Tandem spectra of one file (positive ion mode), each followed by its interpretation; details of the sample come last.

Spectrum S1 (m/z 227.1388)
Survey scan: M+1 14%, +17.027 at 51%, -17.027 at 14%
58.0651 [738] <C3H8N+>;
68.0494 [593] <C4H6N+>;
70.0651 [1000] <C4H8N+>;
72.0807 [614] <C4H10N+>;
82.0655 [470] <C5H8N+>;
86.0965 [530] <C5H12N+>;
124.1132 [443];
153.1383 [313] <C9H17N2+>;
181.1336 [571] <C10H17N2O+>;
227.1394 [464] <precursor>
Annotation: Likely formula C11H18N2O3 ([M+H]+, ion C11H19N2O3+). Likely class: Carboxylic acids and derivatives. Observed at 903 s. CE 50.
Chance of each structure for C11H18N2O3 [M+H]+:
- 0.12 cyclo(L-Leu-L-4-Hyp), CC(C)CC1NC(=O)C2CC(O)CN2C1=O
- 0.10 CC(C)CC1NC(=O)C2C(O)CCN2C1=O
- 0.07 CCC(C)C1NC(=O)C2C(O)CCN2C1=O
- 0.04 CCC(C)C1NC(=O)C2CCC(O)N2C1=O
- 0.04 Staphyloamide A, CCC(C)C1NC(=O)C2(O)CCCN2C1=O
- 0.63 not listed

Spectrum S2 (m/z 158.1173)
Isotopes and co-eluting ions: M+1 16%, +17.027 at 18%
56.0494 [147] <C3H6N+>;
70.0651 [113] <C4H8N+>;
71.9739 [73];
112.0755 [93] <C6H10NO+>;
112.0864 [65];
112.1118 [1000] <C7H14N+>;
140.1067 [68] <C8H14NO+>;
158.1176 [346] <precursor>
Annotation: Likely formula C8H15NO2 ([M+H]+, ion C8H16NO2+). Likely class: Carboxylic acids and derivatives. Observed at 903 s. CE 50.

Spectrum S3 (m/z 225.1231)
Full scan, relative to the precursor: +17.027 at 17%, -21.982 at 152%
58.0650 [798] <C3H8N+>;
70.0651 [177] <C4H8N+>;
84.0442 [1000] <C4H6NO+>;
86.0602 [229] <C4H8NO+>;
86.0965 [573] <C5H12N+>;
98.0604 [344] <C5H8NO+>;
111.0557 [224] <C5H7N2O+>;
168.0690 [586];
225.1258 [397]
Annotation: Ion formula C11H17N2O3+; adduct and structure open. Observed at 903 s. CE 50.

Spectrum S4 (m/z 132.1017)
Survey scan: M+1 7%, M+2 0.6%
41.0385 [40] <C3H5+>;
44.0494 [136] <C2H6N+>;
56.0494 [31];
57.0334 [88];
58.0287 [42];
69.0696 [53] <C5H9+>;
86.0963 [1000] <C5H12N+>;
132.1018 [37] <precursor>
Annotation: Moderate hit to Leucine, CC(C)CC(N)C(=O)O; C6H13NO2 as [M+H]+. The formula is firmer than the structure. The isomer Norleucine (CCCCC(N)C(=O)O) fits about as well. Class: Organic acids and derivatives > Carboxylic acids and derivatives. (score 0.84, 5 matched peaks). Observed at 903 s. CE 50.

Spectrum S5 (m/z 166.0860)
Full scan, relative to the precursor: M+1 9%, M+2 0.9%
103.0541 [152] <C8H7+>;
120.0806 [1000] <C8H10N+>
Annotation: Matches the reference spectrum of Phenylalanine. Formula C9H11NO2, ion [M+H]+, structure NC(Cc1ccccc1)C(=O)O. Belongs to Organic acids and derivatives > Carboxylic acids and derivatives. Observed at 904 s. CE 50.

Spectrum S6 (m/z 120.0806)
42.0337 [23] <C2H4N+>;
56.0494 [303] <C3H6N+>;
57.0334 [18];
74.0599 [339];
77.0383 [25] <C6H5+>;
91.0539 [42] <C7H7+>;
93.0696 [103] <C7H9+>;
102.0548 [73];
103.0540 [508] <C8H7+>;
120.0806 [1000] <precursor>
Annotation: Ion formula C8H10N+; adduct and structure open. May be an in-source fragment. Observed at 904 s. CE 50.

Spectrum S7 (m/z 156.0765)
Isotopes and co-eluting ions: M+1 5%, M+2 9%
60.0565 [31];
82.0524 [48];
83.0604 [165] <C4H7N2+ from *Cc1cnc[nH]1>;
93.0448 [82] <C5H5N2+>;
95.0604 [82] <C5H7N2+>;
110.0711 [1000] <C5H8N3+ histidine immonium>;
110.0965 [33];
156.0765 [63] <precursor>
Annotation: [M+H]+, C6H9N3O2, NC(Cc1cnc[nH]1)C(=O)O, histidine [level 2]. Class: Carboxylic acids and derivatives. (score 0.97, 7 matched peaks). Observed at 904 s. CE 50.

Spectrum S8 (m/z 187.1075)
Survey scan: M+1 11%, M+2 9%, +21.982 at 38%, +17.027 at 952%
56.0495 [41] <C3H6N+>;
67.0542 [64] <C5H7+>;
70.0649 [149] <C4H8N+>;
84.0806 [1000] <C5H10N+>;
187.1078 [53] <precursor>
Annotation: Ion formula C8H15N2O3+; adduct and structure open. Likely class: Carboxylic acids and derivatives. Observed at 904 s. CE 50.

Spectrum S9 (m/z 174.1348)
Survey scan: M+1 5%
60.0555 [188];
70.0650 [1000] <C4H8N+>;
98.0600 [150];
112.0871 [118] <C5H10N3+>;
114.1023 [47] <C5H12N3+>;
115.0864 [149] <C5H11N2O+>;
140.0822 [45];
157.1083 [108] <C6H13N4O+>;
174.1346 [87] <precursor>
Annotation: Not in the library, but it fragments like Arginine (N=C(N)NCCCC(N)C(=O)O) offset by -0.9840 = +HN -O. (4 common, 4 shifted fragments) Likely C6H15N5O, observed as [M+H]+. Reads as O replaced by NH (such as acid to amide). The scaffold is a hypothesis. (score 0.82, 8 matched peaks). Observed at 904 s. CE 50.

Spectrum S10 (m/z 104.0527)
45.0335 [35];
56.0494 [1000] <C3H6N+>;
57.0335 [58];
58.0650 [148] <C3H8N+>;
61.0105 [562] <C2H5S+>;
69.0333 [36];
74.0600 [51];
86.0598 [43];
87.0441 [88]
Annotation: Ion formula C4H10NS+; adduct and structure open. May be an in-source fragment. Observed at 904 s. CE 50.

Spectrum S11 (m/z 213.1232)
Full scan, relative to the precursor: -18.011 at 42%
53.9156 [302];
58.0650 [1000] <C3H8N+>;
68.0492 [448] <C4H6N+>;
70.0652 [526] <C4H8N+>;
86.0963 [765] <C5H12N+>;
100.0395 [392] <C4H6NO2+>
Annotation: Ion formula C10H17N2O3+; adduct and structure open. Observed at 904 s. CE 50.

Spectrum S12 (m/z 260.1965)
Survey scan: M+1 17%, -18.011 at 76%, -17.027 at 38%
61.9096 [38];
69.0697 [63];
84.0807 [1000] <C5H10N+>;
86.0963 [234] <C5H12N+>;
89.9366 [41];
114.8747 [43];
129.1023 [122] <C6H13N2O+>;
130.0854 [174] <C6H12NO2+>;
147.1130 [155] <C6H15N2O2+>;
243.1711 [48]
Annotation: Level 2: H-Lys-Leu-OH | C12H25N3O3 | [M+H]+ | CC(C)CC(NC(=O)C(N)CCCCN)C(=O)O Could also be isoleucyl-lysine (CCC(C)C(N)C(=O)NC(CCCCN)C(=O)O). Belongs to Carboxylic acids and derivatives. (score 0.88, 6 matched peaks). Observed at 905 s. CE 50.

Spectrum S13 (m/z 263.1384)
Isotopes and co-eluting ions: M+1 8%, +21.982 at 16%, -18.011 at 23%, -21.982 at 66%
56.0495 [52] <C3H6N+>;
70.0650 [1000] <C4H8N+>;
84.0804 [62] <C5H10N+>;
85.0844 [34];
86.0965 [43] <C5H12N+>;
120.0810 [36]
Annotation: Ion formula C14H19N2O3+; adduct and structure open. Observed at 905 s. CE 50.

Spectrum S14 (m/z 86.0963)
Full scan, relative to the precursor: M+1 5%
41.0385 [181] <C3H5+>;
42.0337 [20];
43.0541 [163] <C3H7+>;
44.0494 [566] <C2H6N+>;
57.0571 [39];
58.0650 [19];
69.0333 [29];
69.0698 [198] <C5H9+>;
86.0963 [1000] <precursor>
Annotation: Ion formula C5H12N+; adduct and structure open. Observed at 905 s. CE 50.

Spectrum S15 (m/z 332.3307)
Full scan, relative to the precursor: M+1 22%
58.0650 [414] <C3H8N+>;
84.0806 [102] <C5H10N+>;
91.0541 [1000] <C7H7+>;
129.1023 [45];
214.1576 [30];
240.2690 [235] <C16H34N+>;
244.1266 [32];
332.3309 [417] <precursor>
Annotation: Benzyl-dimethyl-tetradecylammonium, CCCCCCCCCCCCCC[N+](C)(C)Cc1ccccc1 or a close isomer (C23H42N, [M]+). Likely class: Benzene and substituted derivatives. Observed at 905 s. CE 50.
Chance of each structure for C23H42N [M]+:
- 0.97 Benzyl-dimethyl-tetradecylammonium, CCCCCCCCCCCCCC[N+](C)(C)Cc1ccccc1
- 0.03 not listed

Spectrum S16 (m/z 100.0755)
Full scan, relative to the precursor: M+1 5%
56.0494 [1000] <C3H6N+>;
84.0443 [91] <C4H6NO+>
Annotation: Ion formula C5H10NO+; adduct and structure open. Observed at 906 s. CE 50.

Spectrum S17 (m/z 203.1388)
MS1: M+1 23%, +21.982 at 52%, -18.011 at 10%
84.0806 [1000] <C5H10N+>;
86.0962 [568] <C5H12N+>;
132.1015 [102] <C6H14NO2+>;
145.0146 [110];
165.0360 [97]
Annotation: Ion formula C9H19N2O3+; adduct and structure open. Observed at 906 s. CE 50.
Chance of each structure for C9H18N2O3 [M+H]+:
- 0.42 Ala-Ile, CCC(C)C(NC(=O)C(C)N)C(=O)O
- 0.06 Ala-Leu, CC(C)CC(NC(=O)C(C)N)C(=O)O
- 0.04 H-ile-ala-oh, CCC(C)C(N)C(=O)NC(C)C(=O)O
- 0.48 not listed

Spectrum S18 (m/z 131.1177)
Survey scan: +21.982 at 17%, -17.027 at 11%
46.0286 [333] <CH4NO+>;
58.0287 [191] <C2H4NO+>;
69.0698 [558] <C5H9+>;
72.0808 [193] <C4H10N+>;
84.0808 [255] <C5H10N+>;
85.0841 [854];
86.0964 [1000] <C5H12N+>;
103.0543 [237];
114.0915 [286] <C6H12NO+>;
131.1181 [272] <precursor>
Annotation: Likely formula C6H14N2O ([M+H]+, ion C6H15N2O+). Likely class: Carboxylic acids and derivatives. Observed at 906 s. CE 50.
Chance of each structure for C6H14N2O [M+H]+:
- 0.45 N-(5-aminopentyl)formamide, NCCCCCNC=O
- 0.55 not listed

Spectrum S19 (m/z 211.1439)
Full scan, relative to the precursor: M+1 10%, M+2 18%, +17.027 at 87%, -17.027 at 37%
56.0498 [82] <C3H6N+>;
70.0651 [843] <C4H8N+>;
72.0806 [199] <C4H10N+>;
84.0444 [186] <C4H6NO+>;
84.0805 [87] <C5H10N+>;
86.0965 [94] <C5H12N+>;
98.0600 [1000] <C5H8NO+>;
111.0552 [192] <C5H7N2O+>;
211.1446 [191] <precursor>
Annotation: Ion formula C11H19N2O2+; adduct and structure open. Likely class: Carboxylic acids and derivatives. Observed at 906 s. CE 50.

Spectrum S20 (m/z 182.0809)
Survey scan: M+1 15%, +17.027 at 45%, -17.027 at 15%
66.0497 [172];
91.0542 [362] <C7H7+ benzyl/tropylium>;
95.0487 [165] <C6H7O+ from *c1ccc(O)cc1>;
109.0764 [192];
119.0497 [372] <C8H7O+>;
123.0444 [555] <C7H7O2+>;
136.0753 [1000] <C8H10NO+ tyrosine immonium>;
147.0431 [210] <C9H7O2+>
Annotation: Putatively Tyrosine (C9H11NO3, [M+H]+): NC(Cc1ccc(O)cc1)C(=O)O. Class: Organic acids and derivatives / Carboxylic acids and derivatives. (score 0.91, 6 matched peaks). Observed at 907 s. CE 50.

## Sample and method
Source: Escherichia coli
Acquired on: Thermo Orbitrap Exploris 240
This injection: time: 2 h; dose: 4x MIC; strain: clinical isolate; material: culture supernatant
Data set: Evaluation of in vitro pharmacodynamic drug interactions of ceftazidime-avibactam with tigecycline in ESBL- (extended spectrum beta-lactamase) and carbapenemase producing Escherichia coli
